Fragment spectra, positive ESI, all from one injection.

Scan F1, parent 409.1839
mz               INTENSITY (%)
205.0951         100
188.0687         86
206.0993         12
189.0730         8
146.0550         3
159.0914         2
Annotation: The ion is C22H25N4O4+. Likely class: Indoles and derivatives. RT 1.0 min.

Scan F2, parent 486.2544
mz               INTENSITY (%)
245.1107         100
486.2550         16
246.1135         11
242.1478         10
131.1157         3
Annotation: The ion is C21H36N5O8+. RT 1.0 min.

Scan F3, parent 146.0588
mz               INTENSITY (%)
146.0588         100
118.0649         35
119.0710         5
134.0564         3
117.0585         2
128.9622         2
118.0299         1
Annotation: The ion is C9H8NO+. RT 1.0 min.
Fragment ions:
146.0588: precursor
118.0649: C8H8N+ (CO lost)

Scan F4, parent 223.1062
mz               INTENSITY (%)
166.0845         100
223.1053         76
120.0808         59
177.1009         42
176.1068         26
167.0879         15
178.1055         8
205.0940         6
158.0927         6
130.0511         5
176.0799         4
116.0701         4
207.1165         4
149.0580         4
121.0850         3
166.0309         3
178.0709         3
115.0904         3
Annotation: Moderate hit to Glycyl-L-phenylalanine, NCC(=O)NC(Cc1ccccc1)C(=O)O; C11H14N2O3 as [M+H]+. The formula is firmer than the structure. (Carboxylic acids and derivatives). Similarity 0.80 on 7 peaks. RT 1.0 min.
Fragment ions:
223.1053: precursor
177.1009: C10H13N2O+ (CH2O2 lost)
166.0845: C9H12NO2+ (C2H3NO lost)
149.0580: C9H9O2+ (C2H6N2O lost)
120.0808: C8H10N+ (C3H5NO3 lost)

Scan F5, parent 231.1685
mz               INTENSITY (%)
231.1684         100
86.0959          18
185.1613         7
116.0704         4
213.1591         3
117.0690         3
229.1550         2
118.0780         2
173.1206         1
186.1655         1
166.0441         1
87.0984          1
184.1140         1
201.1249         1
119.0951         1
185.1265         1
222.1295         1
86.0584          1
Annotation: Likely formula C11H22N2O3 ([M+H]+, ion C11H23N2O3+). Likely class: Carboxylic acids and derivatives. RT 1.0 min.
Candidates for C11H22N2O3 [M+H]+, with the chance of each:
CCCCNCC(=O)NC(C(=O)O)C(C)C, p=30%
Leucylvaline, CC(C)CC(N)C(=O)NC(C(=O)O)C(C)C, p=12%
H-Ile-Val-OH, CCC(C)C(N)C(=O)NC(C(=O)O)C(C)C, p=7%
Valylleucine, CC(C)CC(NC(=O)C(N)C(C)C)C(=O)O, p=4%
something else, p=47%
Fragment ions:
231.1684: precursor
213.1591: C11H21N2O2+ (H2O lost)
201.1249: C9H17N2O3+ (C2H6 lost)
117.0690: C9H9+ (C2H14N2O3 lost)
116.0704: C5H10NO2+ (C6H13NO lost)
86.0959: C5H12N+ (C6H11NO3 lost)

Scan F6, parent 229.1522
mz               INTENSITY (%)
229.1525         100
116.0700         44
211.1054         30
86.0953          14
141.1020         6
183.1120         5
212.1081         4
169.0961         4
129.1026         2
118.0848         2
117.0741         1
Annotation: The ion is C11H21N2O3+. Likely class: Carboxylic acids and derivatives. Possibly formed in the source. RT 1.0 min.
Fragment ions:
229.1525: precursor
183.1120: C9H15N2O2+ (C2H6O lost)
169.0961: C8H13N2O2+ (C3H8O lost)
141.1020: C7H13N2O+ (C4H8O2 lost)
129.1026: C6H13N2O+ (C5H8O2 lost)
116.0700: C5H10NO2+ (C6H11NO lost)
86.0953: C5H12N+ (C6H9NO3 lost)

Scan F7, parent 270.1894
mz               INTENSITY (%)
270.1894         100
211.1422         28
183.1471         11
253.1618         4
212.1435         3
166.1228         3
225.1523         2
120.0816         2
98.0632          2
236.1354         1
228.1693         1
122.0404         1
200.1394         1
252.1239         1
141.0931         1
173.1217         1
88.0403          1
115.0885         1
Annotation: Likely formula C12H23N5O2 ([M+H]+, ion C12H24N5O2+). Likely class: Carboxylic acids and derivatives. RT 0.9 min.
Candidates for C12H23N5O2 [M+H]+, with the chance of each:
cyclo(L-Leu-Arg), CC(C)CC1NC(=O)C(CCCNC(=N)N)NC1=O, p=36%
CCC(C)C1NC(=O)C(CCCNC(=N)N)NC1=O (in silico), p=8%
something else, p=56%
Fragment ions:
270.1894: precursor
228.1693: C11H22N3O2+ (CH2N2 lost)
200.1394: C9H18N3O2+ (C3H6N2 lost)
166.1228: C10H16NO+ (C2H8N4O lost)
120.0816: C8H10N+ (C4H14N4O2 lost)

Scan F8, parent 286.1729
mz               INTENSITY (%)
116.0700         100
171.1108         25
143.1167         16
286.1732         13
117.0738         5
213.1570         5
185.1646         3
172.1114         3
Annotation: Likely formula C13H23N3O4 ([M+H]+, ion C13H24N3O4+). Likely class: Carboxylic acids and derivatives. RT 0.8 min.
Candidates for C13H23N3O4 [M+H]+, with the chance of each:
Gly-Leu-Pro, CC(C)CC(NC(=O)CN)C(=O)N1CCCC1C(=O)O, p=14%
Ala-Val-Pro, CC(N)C(=O)NC(C(=O)N1CCCC1C(=O)O)C(C)C, p=9%
Gly-Ile-Pro, CCC(C)C(NC(=O)CN)C(=O)N1CCCC1C(=O)O, p=6%
CC(C)CC(N)C(=O)NCC(=O)N1CCCC1C(=O)O, p=6%
Val-Ala-Pro, CC(NC(=O)C(N)C(C)C)C(=O)N1CCCC1C(=O)O, p=3%
something else, p=62%
Fragment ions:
286.1732: precursor
213.1570: C11H21N2O2+ (C2H3NO2 lost)
171.1108: C8H15N2O2+ (C5H9NO2 lost)
143.1167: C7H15N2O+ (C6H9NO3 lost)
116.0700: C5H10NO2+ (C8H14N2O2 lost)

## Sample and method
Organism: Staphylococcus capitis
Acquired on: maXis
Study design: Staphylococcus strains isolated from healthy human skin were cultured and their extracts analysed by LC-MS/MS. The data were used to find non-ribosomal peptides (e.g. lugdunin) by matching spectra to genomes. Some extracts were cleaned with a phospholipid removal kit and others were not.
Medium: Tryptic Soy Broth
Setting: healthy human skin isolate
Extract: methanol
Material: bacterial culture supernatant extract
Title: Staphylococcus healthy skin isolates
